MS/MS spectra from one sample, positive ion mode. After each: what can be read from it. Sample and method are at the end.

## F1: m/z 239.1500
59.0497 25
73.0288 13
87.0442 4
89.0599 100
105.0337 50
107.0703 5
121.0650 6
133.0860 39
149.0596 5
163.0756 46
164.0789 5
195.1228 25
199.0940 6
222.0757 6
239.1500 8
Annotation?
Ion formula C10H23O6+; adduct and structure open. Likely class: Organooxygen compounds. Possibly formed in the source. Retention 27 s.
Peak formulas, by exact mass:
59.0497: C3H7O+
73.0288: C3H5O2+
87.0442: C4H7O2+
89.0599: C4H9O2+
105.0337: C7H5O+
107.0703: C4H11O3+
121.0650: C8H9O+
133.0860: C6H13O3+
195.1228: C8H19O5+ loss of C2H4O
239.1500: precursor

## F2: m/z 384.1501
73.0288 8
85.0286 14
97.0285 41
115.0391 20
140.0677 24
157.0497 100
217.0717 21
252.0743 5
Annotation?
Likely formula C14H22O11 ([M+NH4]+, ion C14H26NO11+). Likely class: Organooxygen compounds. Retention 43 s.
Peak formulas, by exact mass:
73.0288: C3H5O2+
85.0286: C4H5O2+
97.0285: C5H5O2+
115.0391: C5H7O3+
157.0497: C7H9O4+
217.0717: C9H13O6+

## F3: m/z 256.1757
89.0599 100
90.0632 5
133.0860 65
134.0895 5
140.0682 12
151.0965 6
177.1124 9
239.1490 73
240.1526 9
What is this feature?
C10H22O6, seen as [M+NH4]+; assigned to pentaethylene glycol, OCCOCCOCCOCCOCCO. Likely class: Organooxygen compounds. Retention 67 s.
Peak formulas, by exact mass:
89.0599: C4H9O2+ (*CCOCCO)
133.0860: C6H13O3+ (*CCOCCOCCO)
151.0965: C6H15O4+ (*OCCOCCOCCO)
177.1124: C8H17O4+ (*CCOCCOCCOCCO)
239.1490: C10H23O6+ loss of NH3
Possible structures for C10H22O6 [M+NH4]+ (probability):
pentaethylene glycol, OCCOCCOCCOCCOCCO, p=91%
not listed, p=9%

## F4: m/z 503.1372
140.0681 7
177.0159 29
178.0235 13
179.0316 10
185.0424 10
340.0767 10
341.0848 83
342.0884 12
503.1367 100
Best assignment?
Likely formula C19H28O14 ([M+Na]+, ion C19H28NaO14+). Likely class: Organooxygen compounds. Retention 27 s.
Peak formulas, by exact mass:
177.0159: C7H6NaO4+
178.0235: C7H7NaO4+•
179.0316: C7H8NaO4+
185.0424: C6H10NaO5+
340.0767: C13H17NaO9+•
341.0848: C13H18NaO9+
503.1367: precursor
Possible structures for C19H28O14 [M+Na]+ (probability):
COc1cc(O)cc(OC2OC(CO)C(O)C(O)C2O)c1OC1OC(CO)C(O)C(O)C1O (in silico), p=11%
COc1c(OC2OC(CO)C(O)C(O)C2O)ccc(OC2OC(CO)C(O)C(O)C2O)c1O (in silico), p=4%
COc1cc(OC2OC(CO)C(O)C(O)C2O)cc(O)c1OC1OC(CO)C(O)C(O)C1O (in silico), p=4%
not listed, p=81%

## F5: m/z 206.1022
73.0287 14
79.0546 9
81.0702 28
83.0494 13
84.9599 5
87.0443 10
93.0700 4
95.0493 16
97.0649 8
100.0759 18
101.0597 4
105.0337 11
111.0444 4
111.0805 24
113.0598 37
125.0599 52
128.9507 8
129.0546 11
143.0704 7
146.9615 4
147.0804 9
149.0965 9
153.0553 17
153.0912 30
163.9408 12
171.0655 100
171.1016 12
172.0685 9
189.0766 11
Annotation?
Likely formula C8H12O5 ([M+NH4]+, ion C8H16NO5+). Retention 35 s.
Peak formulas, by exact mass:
73.0287: C3H5O2+
79.0546: C6H7+
81.0702: C6H9+
83.0494: C5H7O+
87.0443: C4H7O2+
93.0700: C7H9+
95.0493: C6H7O+
97.0649: C6H9O+
101.0597: C5H9O2+
105.0337: C7H5O+
111.0444: C6H7O2+ loss of C2H9NO3
111.0805: C7H11O+ loss of CH5NO4
113.0598: C6H9O2+ loss of C2H7NO3
125.0599: C7H9O2+ loss of CH7NO3
129.0546: C6H9O3+ loss of C2H7NO2
143.0704: C7H11O3+ loss of CH5NO2
153.0553: C8H9O3+ loss of 2 H2O + NH3
171.0655: C8H11O4+ loss of H2O + NH3
189.0766: C8H13O5+ loss of NH3

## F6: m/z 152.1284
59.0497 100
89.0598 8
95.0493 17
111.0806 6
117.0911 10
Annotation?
Likely formula C6H14O3 ([M+NH4]+, ion C6H18NO3+). Likely class: Organooxygen compounds. Retention 39 s.
Peak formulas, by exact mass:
59.0497: C3H7O+ loss of C3H11NO2
89.0598: C4H9O2+ loss of C2H9NO
117.0911: C6H13O2+ loss of H2O + NH3
Possible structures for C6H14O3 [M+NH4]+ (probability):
poly(propylene glycol) macromolecule, CC(O)COC(C)CO, p=11%
1,1'-oxydi-2-propanol, CC(O)COCC(C)O, p=7%
not listed, p=82%

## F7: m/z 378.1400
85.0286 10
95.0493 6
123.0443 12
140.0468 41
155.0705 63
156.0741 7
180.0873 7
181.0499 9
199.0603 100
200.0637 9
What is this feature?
[M+NH4]+ of C15H20O10: Glucosyringic acid, COc1cc(C(=O)O)cc(OC)c1OC1OC(CO)C(O)C(O)C1O, or an isomer much like it. Likely class: Tannins. Retention 58 s.
Peak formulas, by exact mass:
85.0286: C4H5O2+
95.0493: C6H7O+
123.0443: C7H7O2+
140.0468: C7H8O3+•
155.0705: C8H11O3+
180.0873: C6H14NO5+
181.0499: C9H9O4+
199.0603: C9H11O5+
Possible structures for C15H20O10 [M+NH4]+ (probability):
Glucosyringic acid, COc1cc(C(=O)O)cc(OC)c1OC1OC(CO)C(O)C(O)C1O, p=40%
Benzoic acid + 1O, 2MeO, O-Hex, COc1cc(C(=O)OC2OC(CO)C(O)C(O)C2O)cc(OC)c1O, p=12%
not listed, p=48%

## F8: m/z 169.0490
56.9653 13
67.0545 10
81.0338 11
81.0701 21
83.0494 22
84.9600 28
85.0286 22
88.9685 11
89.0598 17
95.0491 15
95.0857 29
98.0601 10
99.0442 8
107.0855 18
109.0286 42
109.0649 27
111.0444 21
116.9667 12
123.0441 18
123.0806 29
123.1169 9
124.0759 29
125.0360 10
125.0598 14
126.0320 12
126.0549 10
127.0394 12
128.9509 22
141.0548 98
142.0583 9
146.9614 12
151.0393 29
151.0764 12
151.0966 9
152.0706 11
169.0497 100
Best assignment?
Ion formula C8H9O4+; adduct and structure open. Retention 32 s.
Peak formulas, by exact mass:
67.0545: C5H7+
81.0338: C5H5O+ loss of C3H4O3
81.0701: C6H9+ loss of C2O4
83.0494: C5H7O+ loss of C3H2O3
85.0286: C4H5O2+ loss of C4H4O2
95.0491: C6H7O+ loss of C2H2O3
99.0442: C5H7O2+ loss of C3H2O2
109.0286: C6H5O2+ loss of C2H4O2
111.0444: C6H7O2+ loss of C2H2O2
123.0441: C7H7O2+ loss of CH2O2
125.0598: C7H9O2+ loss of CO2
126.0320: C6H6O3+•
127.0394: C6H7O3+ loss of C2H2O
141.0548: C7H9O3+ loss of CO
151.0393: C8H7O3+ loss of H2O
169.0497: precursor

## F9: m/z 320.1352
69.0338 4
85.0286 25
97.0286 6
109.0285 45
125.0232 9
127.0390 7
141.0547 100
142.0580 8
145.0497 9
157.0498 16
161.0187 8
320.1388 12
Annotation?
Likely formula C13H18O8 ([M+NH4]+, ion C13H22NO8+). Likely class: Organooxygen compounds. Retention 29 s.
Peak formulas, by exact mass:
69.0338: C4H5O+
85.0286: C4H5O2+
97.0286: C5H5O2+
109.0285: C6H5O2+
125.0232: C6H5O3+
127.0390: C6H7O3+
141.0547: C7H9O3+
145.0497: C6H9O4+
157.0498: C7H9O4+
Possible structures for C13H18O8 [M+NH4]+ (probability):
Methoxybenzenediol + O-Hex, COc1cc(O)ccc1OC1OC(CO)C(O)C(O)C1O, p=26%
COc1cc(O)cc(OC2OC(CO)C(O)C(O)C2O)c1, p=13%
Tachioside, COc1cc(OC2OC(CO)C(O)C(O)C2O)ccc1O, p=12%
COc1ccc(O)c(OC2OC(CO)C(O)C(O)C2O)c1, p=7%
COc1c(O)cccc1OC1OC(CO)C(O)C(O)C1O, p=6%
not listed, p=36%

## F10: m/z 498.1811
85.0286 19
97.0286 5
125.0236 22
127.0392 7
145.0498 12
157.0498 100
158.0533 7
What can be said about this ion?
Level 3: related to the [M+NH4]+ ion of Orcinol gentiobioside, Cc1cc(O)cc(OC2OC(COC3OC(CO)C(O)C(O)C3O)C(O)C(O)C2O)c1, with +O2 (+31.9898 Da). (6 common, 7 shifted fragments) So [M+NH4]+ of C19H28O14. Likely change: two more oxygens. The link is tentative. Retention 27 s.
Peak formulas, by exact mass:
85.0286: C4H5O2+
97.0286: C5H5O2+
127.0392: C6H7O3+
145.0498: C6H9O4+
157.0498: C7H9O4+

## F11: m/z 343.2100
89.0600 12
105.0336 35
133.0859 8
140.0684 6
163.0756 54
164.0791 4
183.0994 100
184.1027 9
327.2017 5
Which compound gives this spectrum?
Ion formula C16H32NaO6+; adduct and structure open. Retention 58 s.
Peak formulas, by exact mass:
89.0600: C4H9O2+
105.0336: C7H5O+
133.0859: C6H13O3+
163.0756: C10H11O2+
183.0994: C8H16NaO3+

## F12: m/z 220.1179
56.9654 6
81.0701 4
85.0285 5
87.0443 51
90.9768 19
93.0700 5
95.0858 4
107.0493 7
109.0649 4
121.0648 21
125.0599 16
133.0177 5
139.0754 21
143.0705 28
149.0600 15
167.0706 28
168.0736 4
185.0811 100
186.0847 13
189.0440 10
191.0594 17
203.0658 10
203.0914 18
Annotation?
Likely formula C9H14O5 ([M+NH4]+, ion C9H18NO5+). Retention 45 s.
Peak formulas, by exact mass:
81.0701: C6H9+
85.0285: C4H5O2+
87.0443: C4H7O2+
93.0700: C7H9+
95.0858: C7H11+
107.0493: C7H7O+
109.0649: C7H9O+
121.0648: C8H9O+ loss of CH9NO4
125.0599: C7H9O2+ loss of C2H9NO3
139.0754: C8H11O2+ loss of CH7NO3
143.0705: C7H11O3+ loss of C2H7NO2
149.0600: C9H9O2+ loss of H9NO3
167.0706: C9H11O3+ loss of 2 H2O + NH3
185.0811: C9H13O4+ loss of H2O + NH3
203.0914: C9H15O5+ loss of NH3

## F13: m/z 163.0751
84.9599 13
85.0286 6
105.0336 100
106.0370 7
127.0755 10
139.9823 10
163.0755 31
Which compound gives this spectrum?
Ion formula C10H11O2+; adduct and structure open. Possibly formed in the source. Retention 28 s.
Peak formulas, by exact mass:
85.0286: C4H5O2+ loss of C6H6
105.0336: C7H5O+ loss of C3H6O
163.0755: precursor

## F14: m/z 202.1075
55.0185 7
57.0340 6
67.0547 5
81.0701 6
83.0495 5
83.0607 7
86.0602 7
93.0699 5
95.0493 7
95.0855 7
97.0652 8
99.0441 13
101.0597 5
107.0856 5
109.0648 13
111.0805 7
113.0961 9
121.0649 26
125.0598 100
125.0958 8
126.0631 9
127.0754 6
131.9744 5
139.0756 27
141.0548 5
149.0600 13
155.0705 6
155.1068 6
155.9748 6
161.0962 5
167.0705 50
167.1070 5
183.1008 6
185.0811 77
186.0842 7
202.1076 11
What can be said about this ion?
Ion formula C9H16NO4+; adduct and structure open. Retention 55 s.
Peak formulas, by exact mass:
55.0185: C3H3O+
57.0340: C3H5O+
67.0547: C5H7+
81.0701: C6H9+
83.0495: C5H7O+
93.0699: C7H9+
95.0493: C6H7O+
95.0855: C7H11+
97.0652: C6H9O+
99.0441: C5H7O2+
101.0597: C5H9O2+
107.0856: C8H11+ loss of CH5NO4
109.0648: C7H9O+ loss of C2H7NO3
111.0805: C7H11O+ loss of C2H5NO3
113.0961: C7H13O+ loss of C2H3NO3
121.0649: C8H9O+ loss of CH7NO3
125.0598: C7H9O2+ loss of C2H7NO2
125.0958: C8H13O+ loss of CH3NO3
127.0754: C7H11O2+ loss of C2H5NO2
139.0756: C8H11O2+ loss of CH5NO2
141.0548: C7H9O3+ loss of C2H7NO
149.0600: C9H9O2+ loss of 2 H2O + NH3
155.0705: C8H11O3+ loss of CH5NO
167.0705: C9H11O3+ loss of H2O + NH3
185.0811: C9H13O4+ loss of NH3
202.1076: precursor

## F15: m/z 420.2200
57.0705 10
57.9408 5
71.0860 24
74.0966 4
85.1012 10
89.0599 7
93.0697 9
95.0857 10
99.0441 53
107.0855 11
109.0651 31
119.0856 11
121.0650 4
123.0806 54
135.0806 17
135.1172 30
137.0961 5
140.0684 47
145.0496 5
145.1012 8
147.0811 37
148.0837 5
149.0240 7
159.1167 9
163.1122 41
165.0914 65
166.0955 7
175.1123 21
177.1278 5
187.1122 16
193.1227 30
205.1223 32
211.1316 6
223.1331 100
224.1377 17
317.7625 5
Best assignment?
Likely formula C19H30O9 ([M+NH4]+, ion C19H34NO9+). Retention 42 s.
Peak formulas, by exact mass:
57.0705: C4H9+
71.0860: C5H11+
85.1012: C6H13+
89.0599: C4H9O2+
93.0697: C7H9+
95.0857: C7H11+
99.0441: C5H7O2+
107.0855: C8H11+
109.0651: C7H9O+
119.0856: C9H11+
121.0650: C8H9O+
123.0806: C8H11O+
135.0806: C9H11O+
135.1172: C10H15+
137.0961: C9H13O+
145.0496: C6H9O4+
145.1012: C11H13+
147.0811: C10H11O+
149.0240: C8H5O3+
159.1167: C12H15+
163.1122: C11H15O+
165.0914: C10H13O2+
175.1123: C12H15O+
177.1278: C12H17O+
187.1122: C13H15O+
193.1227: C12H17O2+
205.1223: C13H17O2+
223.1331: C13H19O3+

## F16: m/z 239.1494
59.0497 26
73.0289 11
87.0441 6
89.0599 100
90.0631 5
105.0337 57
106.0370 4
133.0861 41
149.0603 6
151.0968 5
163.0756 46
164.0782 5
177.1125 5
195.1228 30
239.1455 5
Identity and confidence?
Ion formula C10H23O6+; adduct and structure open. Likely class: Organooxygen compounds. Possibly formed in the source. Retention 50 s.
Peak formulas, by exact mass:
59.0497: C3H7O+
73.0289: C3H5O2+
87.0441: C4H7O2+
89.0599: C4H9O2+
105.0337: C7H5O+
133.0861: C6H13O3+
151.0968: C6H15O4+ loss of C4H8O2
177.1125: C8H17O4+ loss of C2H6O2
195.1228: C8H19O5+ loss of C2H4O

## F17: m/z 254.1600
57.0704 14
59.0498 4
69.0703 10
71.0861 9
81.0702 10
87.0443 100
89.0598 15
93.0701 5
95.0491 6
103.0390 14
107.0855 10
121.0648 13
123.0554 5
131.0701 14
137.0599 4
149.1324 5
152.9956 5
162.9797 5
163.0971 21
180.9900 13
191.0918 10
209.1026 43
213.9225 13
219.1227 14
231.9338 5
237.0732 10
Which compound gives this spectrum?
Likely formula C10H20O6 ([M+NH4]+, ion C10H24NO6+). Retention 36 s.
Peak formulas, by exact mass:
57.0704: C4H9+
59.0498: C3H7O+
69.0703: C5H9+
71.0861: C5H11+
81.0702: C6H9+
87.0443: C4H7O2+
89.0598: C4H9O2+
93.0701: C7H9+
95.0491: C6H7O+
103.0390: C4H7O3+
107.0855: C8H11+
121.0648: C8H9O+
131.0701: C6H11O3+
137.0599: C8H9O2+
163.0971: C7H15O4+ loss of C3H9NO2
191.0918: C8H15O5+ loss of C2H9NO
209.1026: C8H17O6+ loss of C2H7N
219.1227: C10H19O5+ loss of H2O + NH3

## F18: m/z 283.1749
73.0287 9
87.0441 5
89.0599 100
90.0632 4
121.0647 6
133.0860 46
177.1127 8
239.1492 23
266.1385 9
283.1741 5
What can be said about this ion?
Tentative: Hexaethylene glycol (C12H26O7, [M+H]+), OCCOCCOCCOCCOCCOCCO, or a close isomer. Compound class: Organic oxygen compounds / Organooxygen compounds. Retention 36 s.
Peak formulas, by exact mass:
87.0441: C4H7O2+
89.0599: C4H9O2+
133.0860: C6H13O3+
177.1127: C8H17O4+
239.1492: C10H23O6+ loss of C2H4O
283.1741: precursor

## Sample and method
Organism or sample type: Homo sapiens
Instrument: Q Exactive
Sample metadata: time: day 8; material: feces; method: C18 reverse phase, positive ESI, Q Exactive; extract: ethanol-water (9:1)
Accession: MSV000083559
